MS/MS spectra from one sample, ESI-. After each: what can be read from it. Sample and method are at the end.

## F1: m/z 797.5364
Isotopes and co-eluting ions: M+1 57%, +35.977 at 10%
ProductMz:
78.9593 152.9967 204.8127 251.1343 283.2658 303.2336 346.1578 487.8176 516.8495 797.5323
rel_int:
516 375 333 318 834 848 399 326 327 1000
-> Head-group and chain ions give phosphatidylglycerol (or its isomer BMP): PG 18:0_20:4, C44H79O10P, [M-H]-. RT 998 s. Collision energy 40.
Peaks:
- 797.5323 precursor
- 346.1578 C23H22O3-•
- 303.2336 C20H31O2-
- 283.2658 C18H35O2-
- 152.9967 C3H6O5P-
- 78.9593 O3P-

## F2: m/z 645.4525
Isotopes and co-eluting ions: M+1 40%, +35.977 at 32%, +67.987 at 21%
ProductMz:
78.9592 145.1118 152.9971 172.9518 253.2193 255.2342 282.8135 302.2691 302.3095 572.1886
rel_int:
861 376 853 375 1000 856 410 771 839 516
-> Fragments are those of a phosphatidic acid. Mass fits PA 16:0_16:1, C35H67O8P, as [M-H]-. RT 1002 s. Collision energy 40.
Peaks:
- 255.2342 C16H31O2-
- 152.9971 C3H6O5P-
- 78.9592 O3P-

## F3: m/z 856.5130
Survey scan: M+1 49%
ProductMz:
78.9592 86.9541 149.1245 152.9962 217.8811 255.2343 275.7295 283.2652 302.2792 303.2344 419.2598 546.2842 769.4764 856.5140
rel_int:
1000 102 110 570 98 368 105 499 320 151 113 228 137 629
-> Lipid PS 40:6 (C46H78NO10P, [M+Na-2H]-); chains and positions are not fixed. This ion alone may not settle the call. RT 1002 s. Collision energy 40.
Peaks:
- 856.5140 precursor
- 419.2598 C28H35O3-
- 303.2344 C20H31O2-
- 283.2652 C18H35O2-
- 255.2343 C16H31O2-
- 78.9592 O3P-

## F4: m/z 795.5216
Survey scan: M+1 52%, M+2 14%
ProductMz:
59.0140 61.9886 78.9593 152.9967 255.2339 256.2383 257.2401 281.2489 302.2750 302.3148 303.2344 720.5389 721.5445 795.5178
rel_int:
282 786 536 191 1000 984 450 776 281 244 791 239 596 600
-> phosphatidylglycerol (or its isomer BMP); PG 18:1_20:4; C44H77O10P; [M-H]-. RT 961 s. Collision energy 40.
Peaks:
- 795.5178 precursor
- 303.2344 C20H31O2-
- 281.2489 C18H33O2-
- 255.2339 C16H31O2-
- 152.9967 C3H6O5P-
- 78.9593 O3P-
- 59.0140 C2H3O2-

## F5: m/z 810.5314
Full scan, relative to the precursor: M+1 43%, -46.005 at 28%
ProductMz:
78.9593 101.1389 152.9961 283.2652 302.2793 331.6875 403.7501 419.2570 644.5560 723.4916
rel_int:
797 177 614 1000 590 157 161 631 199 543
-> The ion is C44H77NO10P-. Class: Glycerophospholipids. RT 1002 s. Collision energy 40.
Peaks:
- 419.2570 C21H40O6P-
- 283.2652 C18H35O2-
- 152.9961 C3H6O5P-
- 78.9593 O3P-

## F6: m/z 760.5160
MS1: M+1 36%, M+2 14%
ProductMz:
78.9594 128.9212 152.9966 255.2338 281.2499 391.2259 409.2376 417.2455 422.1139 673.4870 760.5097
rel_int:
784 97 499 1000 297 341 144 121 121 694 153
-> Head-group and chain ions give phosphatidylserine: PS 16:0_18:1, C40H76NO10P, [M-H]-. RT 1001 s. Collision energy 40.
Peaks:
- 760.5097 precursor
- 417.2455 C28H33O3-
- 409.2376 C19H38O7P-
- 391.2259 C19H36O6P-
- 281.2499 C18H33O2-
- 255.2338 C16H31O2-
- 152.9966 C3H6O5P-
- 78.9594 O3P-

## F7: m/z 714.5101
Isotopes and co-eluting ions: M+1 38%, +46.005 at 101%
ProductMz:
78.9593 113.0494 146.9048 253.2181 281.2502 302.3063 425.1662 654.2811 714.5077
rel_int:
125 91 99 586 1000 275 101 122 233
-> Likely formula C39H74NO8P ([M-H]-, ion C39H73NO8P-). Class: Glycerophospholipids. RT 986 s. Collision energy 40.
Peaks:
- 714.5077 precursor
- 281.2502 C18H33O2-
- 253.2181 C16H29O2-
- 78.9593 O3P-

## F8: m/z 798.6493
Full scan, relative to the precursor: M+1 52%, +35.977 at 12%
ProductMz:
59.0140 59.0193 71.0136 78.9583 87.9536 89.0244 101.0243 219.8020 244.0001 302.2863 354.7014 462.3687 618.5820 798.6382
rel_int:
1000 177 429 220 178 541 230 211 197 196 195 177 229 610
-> Lipid HexCer 40:1;O3 (C46H89NO9, [M-H]-); chains and positions are not fixed. RT 949 s. Collision energy 40.
Peaks:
- 302.2863 C21H36N-
- 101.0243 C4H5O3-
- 89.0244 C3H5O3-
- 71.0136 C3H3O2-
- 59.0140 C2H3O2-

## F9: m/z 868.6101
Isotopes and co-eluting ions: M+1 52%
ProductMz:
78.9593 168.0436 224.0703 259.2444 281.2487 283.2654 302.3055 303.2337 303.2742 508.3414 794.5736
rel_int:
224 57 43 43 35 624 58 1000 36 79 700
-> The ion is C46H88NNaO10P-. This ion alone may not settle the call. RT 982 s. Collision energy 40.
Peaks:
- 794.5736 C45H81NO8P-
- 303.2337 C20H31O2-
- 283.2654 C18H35O2-
- 259.2444 C19H31-
- 78.9593 O3P-

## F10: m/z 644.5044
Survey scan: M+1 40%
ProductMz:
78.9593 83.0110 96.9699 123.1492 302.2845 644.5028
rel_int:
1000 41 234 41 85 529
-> Lipid CerP 36:1;O2 (C36H72NO6P, [M-H]-); chains and positions are not fixed. RT 945 s. Collision energy 40.
Peaks:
- 644.5028 precursor
- 96.9699 H2O4P-
- 78.9593 O3P-

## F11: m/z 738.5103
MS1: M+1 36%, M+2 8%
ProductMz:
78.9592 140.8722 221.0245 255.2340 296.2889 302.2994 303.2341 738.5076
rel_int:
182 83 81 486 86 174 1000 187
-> Lipid PE 36:4 (C41H74NO8P, [M-H]-); chains and positions are not fixed. RT 976 s. Collision energy 40.
Peaks:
- 738.5076 precursor
- 303.2341 C20H31O2-
- 255.2340 C16H31O2-
- 78.9592 O3P-

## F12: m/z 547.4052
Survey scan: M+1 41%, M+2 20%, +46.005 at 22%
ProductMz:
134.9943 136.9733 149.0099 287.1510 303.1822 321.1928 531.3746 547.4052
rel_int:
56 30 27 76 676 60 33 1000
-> Precursor ion composition C30H59O6S-; no structure assigned. RT 969 s. Collision energy 40.
Peaks:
- 547.4052 precursor
- 531.3746 C29H55O6S-
- 303.1822 C15H27O6-
- 287.1510 C14H23O6-
- 149.0099 C4H5O6-
- 134.9943 C3H3O6-

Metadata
Organism: Mus musculus
Mass spectrometer: Thermo Q Exactive HF hybrid Orbitrap
Genotype: wild type
Material: anterior cingulate cortex
Strain: C57 (wild-type control for Shank3b)
This injection: sample source: Anterior Cingulate Cortex; treatment: WT; chromatography: Reversed phase; Thermo Hypersil GOLD aQ (100 x 2.1mm,1.9um)
Title: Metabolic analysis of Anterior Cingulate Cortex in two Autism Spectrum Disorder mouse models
